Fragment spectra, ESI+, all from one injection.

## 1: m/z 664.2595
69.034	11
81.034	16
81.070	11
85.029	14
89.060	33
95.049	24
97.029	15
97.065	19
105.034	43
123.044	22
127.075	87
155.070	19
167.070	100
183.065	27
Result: C32H42NO14+; most likely C32H38O14 as [M+NH4]+. No structure assigned. Estimated probability 0.97. CE 27.5.
Peaks: 183.065 = C9H11O4+; 167.070 = C9H11O3+; 155.070 = C8H11O3+; 127.075 = C7H11O2+; 123.044 = C7H7O2+; 105.034 = C7H5O+; 97.065 = C6H9O+; 97.029 = C5H5O2+; 95.049 = C6H7O+; 89.060 = C4H9O2+; 85.029 = C4H5O2+; 81.070 = C6H9+; 81.034 = C5H5O+; 69.034 = C4H5O+

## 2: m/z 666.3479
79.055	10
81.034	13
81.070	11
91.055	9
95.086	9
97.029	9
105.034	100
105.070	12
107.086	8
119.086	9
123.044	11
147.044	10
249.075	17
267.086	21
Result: C34H52NO12+; most likely C34H48O12 as [M+NH4]+. No structure assigned. Estimated probability 0.99. CE 27.5.
Peaks: 267.086 = C13H15O6+; 249.075 = C13H13O5+; 147.044 = C9H7O2+; 123.044 = C7H7O2+; 119.086 = C9H11+; 107.086 = C8H11+; 105.070 = C8H9+; 105.034 = C7H5O+; 97.029 = C5H5O2+; 95.086 = C7H11+; 91.055 = C7H7+; 81.070 = C6H9+; 81.034 = C5H5O+; 79.055 = C6H7+

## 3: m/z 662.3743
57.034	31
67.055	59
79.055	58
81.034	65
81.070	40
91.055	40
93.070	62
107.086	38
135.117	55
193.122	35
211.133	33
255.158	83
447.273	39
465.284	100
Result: C32H56NO13+; most likely C32H52O13 as [M+NH4]+. No structure assigned. Estimated probability 0.93. CE 27.5.
Peaks: 465.284 = C26H41O7+ (loss of C6H15NO6); 255.158 = C14H23O4+; 211.133 = C12H19O3+; 193.122 = C12H17O2+; 135.117 = C10H15+; 107.086 = C8H11+; 93.070 = C7H9+; 91.055 = C7H7+; 81.070 = C6H9+; 81.034 = C5H5O+; 79.055 = C6H7+; 67.055 = C5H7+; 57.034 = C3H5O+

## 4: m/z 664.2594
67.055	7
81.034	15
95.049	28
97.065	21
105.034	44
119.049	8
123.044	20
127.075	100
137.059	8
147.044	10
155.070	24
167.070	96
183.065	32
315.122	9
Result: C32H42NO14+; most likely C32H38O14 as [M+NH4]+. No structure assigned. Estimated probability 0.98. CE 27.5.
Peaks: 315.122 = C18H19O5+; 183.065 = C9H11O4+; 167.070 = C9H11O3+; 155.070 = C8H11O3+; 147.044 = C9H7O2+; 137.059 = C8H9O2+; 127.075 = C7H11O2+; 123.044 = C7H7O2+; 119.049 = C8H7O+; 105.034 = C7H5O+; 97.065 = C6H9O+; 95.049 = C6H7O+; 81.034 = C5H5O+; 67.055 = C5H7+

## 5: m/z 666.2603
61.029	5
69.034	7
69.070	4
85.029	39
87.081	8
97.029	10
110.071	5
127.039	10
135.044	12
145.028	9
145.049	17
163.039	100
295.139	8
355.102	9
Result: C28H44NO17+; most likely C28H40O17 as [M+NH4]+. No structure assigned. Estimated probability 0.97. CE 27.5.
Peaks: 355.102 = C16H19O9+; 295.139 = C12H23O8+; 163.039 = C9H7O3+; 145.049 = C6H9O4+; 145.028 = C9H5O2+; 135.044 = C8H7O2+; 127.039 = C6H7O3+; 97.029 = C5H5O2+; 87.081 = C5H11O+; 85.029 = C4H5O2+; 69.034 = C4H5O+; 61.029 = C2H5O2+

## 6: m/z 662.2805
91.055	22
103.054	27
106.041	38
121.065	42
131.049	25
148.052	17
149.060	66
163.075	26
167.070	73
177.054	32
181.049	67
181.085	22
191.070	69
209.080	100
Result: C33H44NO13+; most likely C33H40O13 as [M+NH4]+. No structure assigned. Estimated probability 0.96. CE 27.5.
Peaks: 209.080 = C11H13O4+; 191.070 = C11H11O3+; 181.085 = C10H13O3+; 181.049 = C9H9O4+; 177.054 = C10H9O3+; 167.070 = C9H11O3+; 163.075 = C10H11O2+; 149.060 = C9H9O2+; 148.052 = C9H8O2+•; 131.049 = C9H7O+; 121.065 = C8H9O+; 106.041 = C7H6O+•; 103.054 = C8H7+; 91.055 = C7H7+

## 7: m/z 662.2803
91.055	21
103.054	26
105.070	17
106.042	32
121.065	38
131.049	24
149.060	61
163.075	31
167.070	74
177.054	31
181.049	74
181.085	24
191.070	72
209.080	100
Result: C33H44NO13+; most likely C33H40O13 as [M+NH4]+. No structure assigned. Estimated probability 0.95. CE 27.5.
Peaks: 209.080 = C11H13O4+; 191.070 = C11H11O3+; 181.049 = C9H9O4+; 177.054 = C10H9O3+; 167.070 = C9H11O3+; 163.075 = C10H11O2+; 149.060 = C9H9O2+; 131.049 = C9H7O+; 121.065 = C8H9O+; 106.042 = C7H6O+•; 105.070 = C8H9+; 103.054 = C8H7+; 91.055 = C7H7+

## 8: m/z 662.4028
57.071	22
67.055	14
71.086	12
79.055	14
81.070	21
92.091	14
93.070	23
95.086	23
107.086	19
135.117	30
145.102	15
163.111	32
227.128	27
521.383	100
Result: Ion formula C33H61NO10P+; adduct and structure open. Estimated probability 0.99. CE 27.5.
Peaks: 521.383 = C31H53O6+ (loss of C2H8NO4P); 227.128 = C12H19O4+; 163.111 = C11H15O+; 145.102 = C11H13+; 135.117 = C10H15+; 107.086 = C8H11+; 95.086 = C7H11+; 93.070 = C7H9+; 81.070 = C6H9+; 79.055 = C6H7+; 71.086 = C5H11+; 67.055 = C5H7+; 57.071 = C4H9+

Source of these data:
Source given for the study: Prunus persica
Mass spectrometer: Q Exactive
Dataset: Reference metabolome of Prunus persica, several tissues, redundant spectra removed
